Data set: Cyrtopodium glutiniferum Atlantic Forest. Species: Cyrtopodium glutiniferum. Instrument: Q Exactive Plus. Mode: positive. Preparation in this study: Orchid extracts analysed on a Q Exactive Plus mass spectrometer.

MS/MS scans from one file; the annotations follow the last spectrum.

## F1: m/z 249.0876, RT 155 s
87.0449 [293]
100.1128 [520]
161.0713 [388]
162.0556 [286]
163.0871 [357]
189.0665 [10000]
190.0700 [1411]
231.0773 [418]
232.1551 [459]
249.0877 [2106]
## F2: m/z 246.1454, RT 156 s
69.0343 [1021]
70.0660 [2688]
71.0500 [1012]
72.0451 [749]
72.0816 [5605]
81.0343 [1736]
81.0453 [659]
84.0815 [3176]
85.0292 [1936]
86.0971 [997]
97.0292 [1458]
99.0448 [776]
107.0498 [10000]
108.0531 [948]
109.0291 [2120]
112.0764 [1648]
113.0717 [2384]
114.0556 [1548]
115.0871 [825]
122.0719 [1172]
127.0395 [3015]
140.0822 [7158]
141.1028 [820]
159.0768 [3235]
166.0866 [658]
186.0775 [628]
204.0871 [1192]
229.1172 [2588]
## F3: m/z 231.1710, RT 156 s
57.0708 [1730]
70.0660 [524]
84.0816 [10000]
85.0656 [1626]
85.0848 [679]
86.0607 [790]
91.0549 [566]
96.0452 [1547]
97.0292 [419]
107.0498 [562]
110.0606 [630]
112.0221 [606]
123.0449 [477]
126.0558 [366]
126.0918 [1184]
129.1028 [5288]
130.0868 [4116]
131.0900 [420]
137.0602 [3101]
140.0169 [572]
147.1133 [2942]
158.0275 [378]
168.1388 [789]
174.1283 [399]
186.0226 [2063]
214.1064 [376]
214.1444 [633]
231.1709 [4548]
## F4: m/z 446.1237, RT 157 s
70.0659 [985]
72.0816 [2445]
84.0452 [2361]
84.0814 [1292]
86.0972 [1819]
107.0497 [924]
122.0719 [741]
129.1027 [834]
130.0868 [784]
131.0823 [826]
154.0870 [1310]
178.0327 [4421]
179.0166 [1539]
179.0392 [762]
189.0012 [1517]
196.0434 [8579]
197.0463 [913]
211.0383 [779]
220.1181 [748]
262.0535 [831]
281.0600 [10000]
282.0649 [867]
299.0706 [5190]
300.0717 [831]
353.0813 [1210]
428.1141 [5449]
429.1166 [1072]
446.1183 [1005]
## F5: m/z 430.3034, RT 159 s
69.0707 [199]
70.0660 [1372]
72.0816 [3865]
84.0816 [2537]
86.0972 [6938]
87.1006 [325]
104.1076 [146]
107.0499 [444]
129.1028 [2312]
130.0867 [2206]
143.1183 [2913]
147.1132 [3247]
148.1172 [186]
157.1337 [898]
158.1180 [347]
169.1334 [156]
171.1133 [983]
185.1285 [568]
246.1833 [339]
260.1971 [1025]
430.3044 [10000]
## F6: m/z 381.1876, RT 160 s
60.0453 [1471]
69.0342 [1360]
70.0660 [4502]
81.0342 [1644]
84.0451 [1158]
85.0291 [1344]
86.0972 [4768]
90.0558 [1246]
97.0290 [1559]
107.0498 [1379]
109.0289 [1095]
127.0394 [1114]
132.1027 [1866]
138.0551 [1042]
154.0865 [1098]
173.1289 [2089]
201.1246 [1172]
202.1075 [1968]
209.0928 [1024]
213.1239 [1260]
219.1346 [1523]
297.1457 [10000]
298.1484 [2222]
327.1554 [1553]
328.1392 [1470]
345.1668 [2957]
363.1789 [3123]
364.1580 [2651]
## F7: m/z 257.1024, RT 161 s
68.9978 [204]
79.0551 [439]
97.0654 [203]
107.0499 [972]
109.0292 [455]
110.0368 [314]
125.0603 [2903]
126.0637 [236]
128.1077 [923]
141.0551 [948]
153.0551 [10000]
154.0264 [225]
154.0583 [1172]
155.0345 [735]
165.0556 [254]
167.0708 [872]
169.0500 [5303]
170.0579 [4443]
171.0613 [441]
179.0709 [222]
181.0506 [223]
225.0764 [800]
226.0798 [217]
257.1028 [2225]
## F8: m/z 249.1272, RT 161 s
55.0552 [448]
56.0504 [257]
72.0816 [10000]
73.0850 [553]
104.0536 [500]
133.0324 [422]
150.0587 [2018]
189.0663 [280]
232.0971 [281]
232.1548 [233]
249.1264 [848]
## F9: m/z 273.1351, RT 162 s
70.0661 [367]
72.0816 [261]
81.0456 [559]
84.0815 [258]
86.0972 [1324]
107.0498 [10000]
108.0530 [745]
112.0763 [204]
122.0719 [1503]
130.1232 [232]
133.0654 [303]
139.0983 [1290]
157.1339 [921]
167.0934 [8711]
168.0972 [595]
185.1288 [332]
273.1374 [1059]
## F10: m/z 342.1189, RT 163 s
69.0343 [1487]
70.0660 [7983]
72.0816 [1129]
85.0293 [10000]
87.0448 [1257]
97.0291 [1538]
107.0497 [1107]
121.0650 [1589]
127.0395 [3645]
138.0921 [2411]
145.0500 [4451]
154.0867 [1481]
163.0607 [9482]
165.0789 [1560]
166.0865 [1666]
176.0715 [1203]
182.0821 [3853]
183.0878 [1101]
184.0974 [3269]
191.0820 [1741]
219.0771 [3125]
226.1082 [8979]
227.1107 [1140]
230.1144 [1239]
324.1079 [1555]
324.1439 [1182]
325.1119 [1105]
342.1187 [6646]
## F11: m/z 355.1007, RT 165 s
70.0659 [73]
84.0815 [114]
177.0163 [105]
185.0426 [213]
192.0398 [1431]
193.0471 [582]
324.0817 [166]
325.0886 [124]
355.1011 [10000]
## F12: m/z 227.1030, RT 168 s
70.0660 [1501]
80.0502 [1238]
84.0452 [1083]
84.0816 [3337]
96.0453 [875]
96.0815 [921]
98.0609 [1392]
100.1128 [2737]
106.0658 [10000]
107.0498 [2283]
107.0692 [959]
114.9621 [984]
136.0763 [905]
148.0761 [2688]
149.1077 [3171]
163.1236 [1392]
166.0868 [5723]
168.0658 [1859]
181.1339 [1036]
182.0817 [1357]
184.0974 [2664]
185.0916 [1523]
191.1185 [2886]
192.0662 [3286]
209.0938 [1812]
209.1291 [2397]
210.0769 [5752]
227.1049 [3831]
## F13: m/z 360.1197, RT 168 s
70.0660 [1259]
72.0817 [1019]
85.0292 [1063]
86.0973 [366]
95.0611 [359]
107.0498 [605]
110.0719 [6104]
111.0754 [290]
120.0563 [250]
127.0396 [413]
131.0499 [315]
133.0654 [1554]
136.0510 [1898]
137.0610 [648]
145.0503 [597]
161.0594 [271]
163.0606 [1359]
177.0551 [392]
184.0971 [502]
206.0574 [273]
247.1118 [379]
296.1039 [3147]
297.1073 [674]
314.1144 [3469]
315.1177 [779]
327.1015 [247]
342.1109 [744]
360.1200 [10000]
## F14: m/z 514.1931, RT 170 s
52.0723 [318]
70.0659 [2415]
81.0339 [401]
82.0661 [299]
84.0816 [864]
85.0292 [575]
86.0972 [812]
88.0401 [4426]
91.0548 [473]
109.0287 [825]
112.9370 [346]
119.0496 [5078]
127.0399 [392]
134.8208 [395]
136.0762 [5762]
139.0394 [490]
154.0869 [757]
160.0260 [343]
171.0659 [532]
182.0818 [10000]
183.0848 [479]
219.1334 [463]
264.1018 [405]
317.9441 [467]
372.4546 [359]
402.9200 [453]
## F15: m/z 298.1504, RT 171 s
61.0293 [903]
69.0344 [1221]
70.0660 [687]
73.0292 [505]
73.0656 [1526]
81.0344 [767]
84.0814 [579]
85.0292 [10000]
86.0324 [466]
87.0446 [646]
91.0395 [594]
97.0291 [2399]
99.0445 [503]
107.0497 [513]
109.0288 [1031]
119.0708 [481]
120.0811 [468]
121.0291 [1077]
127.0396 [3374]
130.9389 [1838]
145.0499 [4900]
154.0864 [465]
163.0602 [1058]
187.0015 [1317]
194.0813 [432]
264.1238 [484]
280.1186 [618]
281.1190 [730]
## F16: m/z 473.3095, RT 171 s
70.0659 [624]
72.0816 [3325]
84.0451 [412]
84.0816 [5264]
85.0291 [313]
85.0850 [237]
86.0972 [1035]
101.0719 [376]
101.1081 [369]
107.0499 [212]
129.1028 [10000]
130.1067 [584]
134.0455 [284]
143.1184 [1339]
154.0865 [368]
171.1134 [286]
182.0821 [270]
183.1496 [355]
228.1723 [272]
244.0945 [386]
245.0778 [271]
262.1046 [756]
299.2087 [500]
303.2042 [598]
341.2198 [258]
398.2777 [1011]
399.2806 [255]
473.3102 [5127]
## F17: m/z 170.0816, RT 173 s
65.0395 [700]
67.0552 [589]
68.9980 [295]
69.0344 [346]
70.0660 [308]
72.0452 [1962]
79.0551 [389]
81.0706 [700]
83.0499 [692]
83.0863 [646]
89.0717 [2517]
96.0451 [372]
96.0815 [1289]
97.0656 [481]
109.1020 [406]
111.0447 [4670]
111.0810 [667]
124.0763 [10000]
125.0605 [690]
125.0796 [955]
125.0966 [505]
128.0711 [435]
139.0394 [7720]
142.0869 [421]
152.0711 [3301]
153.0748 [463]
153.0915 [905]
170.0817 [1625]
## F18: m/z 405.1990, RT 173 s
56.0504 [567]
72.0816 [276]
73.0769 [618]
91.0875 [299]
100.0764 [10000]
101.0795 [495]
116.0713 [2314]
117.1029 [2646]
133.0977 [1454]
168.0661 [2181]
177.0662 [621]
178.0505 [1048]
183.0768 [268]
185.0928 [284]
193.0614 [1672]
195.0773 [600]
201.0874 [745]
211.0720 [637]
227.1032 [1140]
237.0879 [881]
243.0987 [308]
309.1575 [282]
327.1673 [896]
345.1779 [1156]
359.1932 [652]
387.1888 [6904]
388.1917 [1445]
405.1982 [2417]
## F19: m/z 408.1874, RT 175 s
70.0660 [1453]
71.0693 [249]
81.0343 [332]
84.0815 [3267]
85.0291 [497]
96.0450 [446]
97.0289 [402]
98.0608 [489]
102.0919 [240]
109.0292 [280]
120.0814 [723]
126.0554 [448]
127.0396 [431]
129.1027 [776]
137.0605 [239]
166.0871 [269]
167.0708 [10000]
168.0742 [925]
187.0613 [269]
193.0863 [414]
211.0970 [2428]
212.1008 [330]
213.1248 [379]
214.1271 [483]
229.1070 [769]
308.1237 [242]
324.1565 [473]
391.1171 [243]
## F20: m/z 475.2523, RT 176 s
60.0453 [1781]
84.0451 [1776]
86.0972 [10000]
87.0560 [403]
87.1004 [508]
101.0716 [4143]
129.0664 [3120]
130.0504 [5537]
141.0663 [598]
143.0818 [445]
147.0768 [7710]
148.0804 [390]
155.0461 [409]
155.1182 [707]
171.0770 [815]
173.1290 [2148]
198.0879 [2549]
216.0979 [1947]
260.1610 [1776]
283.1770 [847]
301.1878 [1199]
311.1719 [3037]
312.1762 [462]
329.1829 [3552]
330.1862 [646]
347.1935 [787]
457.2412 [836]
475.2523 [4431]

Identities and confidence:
F1 (249.0876): C12H13N2O4+; most likely C12H12N2O4 as [M+H]+. No structure assigned.
Peaks: 189.0665 = C10H9N2O2+; 231.0773 = C12H11N2O3+; 249.0877 = C12H13N2O4+ precursor
F2 (246.1454): C10H20N3O4+; most likely C10H19N3O4 as [M+H]+. No structure assigned. Class: Carboxylic acids and derivatives. (p = 0.77).
Peaks: 69.0343 = C4H5O+; 70.0660 = C4H8N+; 71.0500 = C4H7O+; 72.0451 = C3H6NO+; 72.0816 = C4H10N+; 81.0343 = C5H5O+; 81.0453 = C4H5N2+; 84.0815 = C5H10N+; 85.0292 = C4H5O2+; 86.0971 = C5H12N+; 97.0292 = C5H5O2+; 99.0448 = C5H7O2+; 107.0498 = C7H7O+; 109.0291 = C6H5O2+; 112.0764 = C6H10NO+; 113.0717 = C5H9N2O+; 114.0556 = C5H8NO2+; 115.0871 = C5H11N2O+; 122.0719 = C6H8N3+; 127.0395 = C6H7O3+; 140.0822 = C6H10N3O+; 141.1028 = C7H13N2O+; 159.0768 = C6H11N2O3+; 166.0866 = C9H12NO2+; 186.0775 = C8H12NO4+
F3 (231.1710): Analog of Lys-C4:0 (CCCC(=O)NC(CCCCN)C(=O)O); mass difference +14.0157, +CH2. Ion C11H23N2O3+, neutral C11H22N2O3. Treat the relationship as a lead only.
Peaks: 70.0660 = C4H8N+; 84.0816 = C5H10N+; 85.0656 = C5H9O+; 126.0918 = C7H12NO+; 129.1028 = C6H13N2O+; 130.0868 = C6H12NO2+; 147.1133 = C6H15N2O2+; 168.1388 = C10H18NO+; 214.1444 = C11H20NO3+; 231.1709 = C11H23N2O3+ precursor
F4 (446.1237): C17H24N3O9S+; most likely C17H23N3O9S as [M+H]+. No structure assigned. Class: Carboxylic acids and derivatives.
Peaks: 70.0659 = C4H8N+; 72.0816 = C4H10N+; 84.0452 = C4H6NO+; 84.0814 = C5H10N+; 86.0972 = C5H12N+; 107.0497 = C7H7O+; 122.0719 = C6H8N3+; 129.1027 = C6H13N2O+; 130.0868 = C6H12NO2+; 131.0823 = C5H11N2O2+; 154.0870 = C8H12NO2+; 178.0327 = C9H8NOS+; 179.0166 = C9H7O2S+; 179.0392 = C6H11O4S+; 196.0434 = C9H10NO2S+; 281.0600 = C12H13N2O4S+; 299.0706 = C12H15N2O5S+; 353.0813 = C15H17N2O6S+; 428.1141 = C17H22N3O8S+
F5 (430.3034): C20H40N5O5+; most likely C20H39N5O5 as [M+H]+. No structure assigned. Class: Polypeptides. (p = 0.96).
Peaks: 70.0660 = C4H8N+; 72.0816 = C4H10N+; 84.0816 = C5H10N+; 86.0972 = C5H12N+; 107.0499 = C7H7O+; 129.1028 = C6H13N2O+; 130.0867 = C6H12NO2+; 143.1183 = C7H15N2O+; 147.1132 = C6H15N2O2+; 157.1337 = C8H17N2O+; 158.1180 = C8H16NO2+; 171.1133 = C8H15N2O2+; 246.1833 = C11H24N3O3+; 430.3044 = C20H40N5O5+ precursor
F6 (381.1876): C15H29N2O9+; most likely C15H28N2O9 as [M+H]+. No structure assigned.
Peaks: 60.0453 = C2H6NO+; 69.0342 = C4H5O+; 70.0660 = C4H8N+; 81.0342 = C5H5O+; 84.0451 = C4H6NO+; 85.0291 = C4H5O2+; 86.0972 = C5H12N+; 90.0558 = C3H8NO2+; 97.0290 = C5H5O2+; 107.0498 = C7H7O+; 109.0289 = C6H5O2+; 127.0394 = C6H7O3+; 132.1027 = C6H14NO2+; 138.0551 = C7H8NO2+; 154.0865 = C8H12NO2+; 173.1289 = C8H17N2O2+; 201.1246 = C9H17N2O3+; 202.1075 = C9H16NO4+; 209.0928 = C10H13N2O3+; 213.1239 = C10H17N2O3+; 219.1346 = C9H19N2O4+; 297.1457 = C14H21N2O5+; 345.1668 = C15H25N2O7+; 363.1789 = C15H27N2O8+
F7 (257.1024): C12H17O6+; most likely C12H16O6 as [M+H]+. No structure assigned. (p = 0.78).
Peaks: 79.0551 = C6H7+; 107.0499 = C7H7O+; 109.0292 = C6H5O2+; 125.0603 = C7H9O2+; 141.0551 = C7H9O3+; 153.0551 = C8H9O3+; 155.0345 = C7H7O4+; 167.0708 = C9H11O3+; 169.0500 = C8H9O4+; 170.0579 = C8H10O4+•; 225.0764 = C11H13O5+; 257.1028 = C12H17O6+ precursor
F8 (249.1272): [M+H]+ of C10H20N2O3S; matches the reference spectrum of O=C(O)C(CCSC)NC(=O)C(N)C(C)C. Class: Organic acids and derivatives / Carboxylic acids and derivatives.
Peaks: 55.0552 = C4H7+; 56.0504 = C3H6N+; 72.0816 = C4H10N+ valine immonium; 104.0536 = C4H10NS+; 133.0324 = C5H9O2S+ from *C(CCSC)C(=O)O; 150.0587 = C5H12NO2S+ from *NC(CCSC)C(=O)O; 249.1264 = C10H21N2O3S+ precursor
F9 (273.1351): Formula only (level 4): C14H16N4O2, [M+H]+.
Peaks: 81.0456 = C4H5N2+; 86.0972 = C5H12N+; 107.0498 = C7H7O+; 122.0719 = C6H8N3+; 139.0983 = C6H11N4+; 167.0934 = C7H11N4O+; 273.1374 = C14H17N4O2+ precursor
F10 (342.1189): C15H20NO8+; most likely C15H19NO8 as [M+H]+. No structure assigned. (p = 0.85).
Peaks: 69.0343 = C4H5O+; 70.0660 = C4H8N+; 72.0816 = C4H10N+; 85.0293 = C4H5O2+; 87.0448 = C4H7O2+; 97.0291 = C5H5O2+; 107.0497 = C7H7O+; 121.0650 = C8H9O+; 127.0395 = C6H7O3+; 138.0921 = C8H12NO+; 145.0500 = C6H9O4+; 154.0867 = C8H12NO2+; 163.0607 = C6H11O5+; 165.0789 = C9H11NO2+•; 166.0865 = C9H12NO2+; 176.0715 = C10H10NO2+; 182.0821 = C9H12NO3+; 184.0974 = C9H14NO3+; 226.1082 = C11H16NO4+; 342.1187 = C15H20NO8+ precursor
F11 (355.1007): C14H20NaO9+; most likely C14H20O9 as [M+Na]+. No structure assigned. Class: Organooxygen compounds. This ion alone may not settle the call. (p = 0.93).
Peaks: 177.0163 = C7H6NaO4+; 185.0426 = C6H10NaO5+; 192.0398 = C8H9NaO4+•; 355.1011 = C14H20NaO9+ precursor
F12 (227.1030): C10H15N2O4+; most likely C10H14N2O4 as [M+H]+. No structure assigned. (p = 0.78).
Peaks: 70.0660 = C4H8N+; 80.0502 = C5H6N+; 84.0452 = C4H6NO+; 84.0816 = C5H10N+; 96.0453 = C5H6NO+; 96.0815 = C6H10N+; 98.0609 = C5H8NO+; 106.0658 = C7H8N+; 107.0498 = C7H7O+; 136.0763 = C8H10NO+; 148.0761 = C9H10NO+; 149.1077 = C9H13N2+; 166.0868 = C9H12NO2+; 168.0658 = C8H10NO3+; 182.0817 = C9H12NO3+; 184.0974 = C9H14NO3+; 192.0662 = C10H10NO3+; 209.0938 = C10H13N2O3+; 210.0769 = C10H12NO4+; 227.1049 = C10H15N2O4+ precursor
Possible structures for C10H14N2O4 [M+H]+ (probability): Porphobilinogen, NCc1[nH]cc(CCC(=O)O)c1CC(=O)O, p=9%; 5-amino-2-(furan-2-ylmethylamino)-5-oxopentanoic acid, NC(=O)CCC(NCc1ccco1)C(=O)O, p=4%; other, p=87%
F13 (360.1197): C17H18N3O6+; most likely C17H17N3O6 as [M+H]+. No structure assigned. Class: Carboxylic acids and derivatives.
Peaks: 70.0660 = C4H8N+; 72.0817 = C4H10N+; 85.0292 = C4H5O2+; 86.0973 = C5H12N+; 95.0611 = C5H7N2+; 107.0498 = C7H7O+; 110.0719 = C5H8N3+; 120.0563 = C6H6N3+; 127.0396 = C6H7O3+; 131.0499 = C9H7O+; 133.0654 = C9H9O+; 136.0510 = C6H6N3O+; 137.0610 = C8H9O2+; 145.0503 = C6H9O4+; 163.0606 = C6H11O5+; 177.0551 = C10H9O3+; 184.0971 = C9H14NO3+; 206.0574 = C9H8N3O3+; 296.1039 = C16H14N3O3+; 314.1144 = C16H16N3O4+; 342.1109 = C17H16N3O5+; 360.1200 = C17H18N3O6+ precursor
F14 (514.1931): The ion is best explained as C23H32NO12+.
Peaks: 81.0339 = C5H5O+; 85.0292 = C4H5O2+; 91.0548 = C7H7+; 109.0287 = C6H5O2+; 119.0496 = C8H7O+; 139.0394 = C7H7O3+; 154.0869 = C8H12NO2+; 171.0659 = C8H11O4+; 182.0818 = C9H12NO3+
F15 (298.1504): C11H24NO8+; most likely C11H20O8 as [M+NH4]+. No structure assigned. Class: Fatty Acyls. (p = 0.96).
Peaks: 61.0293 = C2H5O2+; 69.0344 = C4H5O+; 73.0292 = C3H5O2+; 73.0656 = C4H9O+; 81.0344 = C5H5O+; 85.0292 = C4H5O2+; 87.0446 = C4H7O2+; 91.0395 = C3H7O3+; 97.0291 = C5H5O2+; 99.0445 = C5H7O2+; 107.0497 = C7H7O+; 109.0288 = C6H5O2+; 119.0708 = C5H11O3+; 121.0291 = C7H5O2+; 127.0396 = C6H7O3+; 145.0499 = C6H9O4+; 154.0864 = C8H12NO2+; 163.0602 = C6H11O5+; 194.0813 = C10H12NO3+
F16 (473.3095): C21H41N6O6+; most likely C21H40N6O6 as [M+H]+. No structure assigned. Class: Polypeptides. (p = 0.99).
Peaks: 70.0659 = C4H8N+; 72.0816 = C4H10N+; 84.0451 = C4H6NO+; 84.0816 = C5H10N+; 86.0972 = C5H12N+; 129.1028 = C6H13N2O+; 143.1184 = C7H15N2O+; 262.1046 = C9H16N3O6+; 299.2087 = C14H27N4O3+; 303.2042 = C13H27N4O4+; 398.2777 = C19H36N5O4+; 473.3102 = C21H41N6O6+ precursor
F17 (170.0816): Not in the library, but it fragments like Penicillic acid (C=C(C)C(=O)C(=CC(=O)O)OC) offset by -0.9840 = +HN -O. Ion C8H12NO3+, neutral C8H11NO3. The scaffold is a hypothesis.
Peaks: 65.0395 = C5H5+; 67.0552 = C5H7+; 69.0344 = C4H5O+; 70.0660 = C4H8N+; 72.0452 = C3H6NO+; 79.0551 = C6H7+; 81.0706 = C6H9+; 83.0499 = C5H7O+; 83.0863 = C6H11+; 96.0815 = C6H10N+; 97.0656 = C6H9O+; 111.0447 = C6H7O2+; 124.0763 = C7H10NO+; 125.0605 = C7H9O2+; 128.0711 = C6H10NO2+; 139.0394 = C7H7O3+; 142.0869 = C7H12NO2+; 152.0711 = C8H10NO2+; 170.0817 = C8H12NO3+ precursor
F18 (405.1990): C16H29N4O8+; most likely C16H28N4O8 as [M+H]+. No structure assigned.
Peaks: 56.0504 = C3H6N+; 73.0769 = C3H9N2+; 100.0764 = C5H10NO+; 116.0713 = C5H10NO2+; 117.1029 = C5H13N2O+; 133.0977 = C5H13N2O2+; 168.0661 = C8H10NO3+; 177.0662 = C9H9N2O2+; 178.0505 = C9H8NO3+; 193.0614 = C9H9N2O3+; 195.0773 = C9H11N2O3+; 201.0874 = C8H13N2O4+; 211.0720 = C9H11N2O4+; 227.1032 = C10H15N2O4+; 327.1673 = C14H23N4O5+; 345.1779 = C14H25N4O6+; 387.1888 = C16H27N4O7+; 405.1982 = C16H29N4O8+ precursor
Possible structures for C16H28N4O8 [M+H]+ (probability): CC(=O)NCCCNC(=O)CC(O)(CC(=O)NCCCN(O)C(C)=O)C(=O)O, p=52%; other, p=48%
F19 (408.1874): Composition C17H30NO10+; not identified further.
Peaks: 85.0291 = C4H5O2+; 97.0289 = C5H5O2+; 127.0396 = C6H7O3+; 167.0708 = C9H11O3+; 193.0863 = C11H13O3+; 211.0970 = C11H15O4+
F20 (475.2523): C19H35N6O8+; most likely C19H34N6O8 as [M+H]+. No structure assigned.
Peaks: 60.0453 = C2H6NO+; 84.0451 = C4H6NO+; 86.0972 = C5H12N+; 87.0560 = C3H7N2O+; 101.0716 = C4H9N2O+; 129.0664 = C5H9N2O2+; 130.0504 = C5H8NO3+; 141.0663 = C6H9N2O2+; 143.0818 = C6H11N2O2+; 147.0768 = C5H11N2O3+; 155.0461 = C6H7N2O3+; 155.1182 = C8H15N2O+; 171.0770 = C7H11N2O3+; 173.1290 = C8H17N2O2+; 198.0879 = C8H12N3O3+; 216.0979 = C6H12N6O3+•; 283.1770 = C12H27O7+; 301.1878 = C13H25N4O4+; 311.1719 = C13H27O8+; 329.1829 = C14H25N4O5+; 347.1935 = C14H27N4O6+; 475.2523 = C19H35N6O8+ precursor
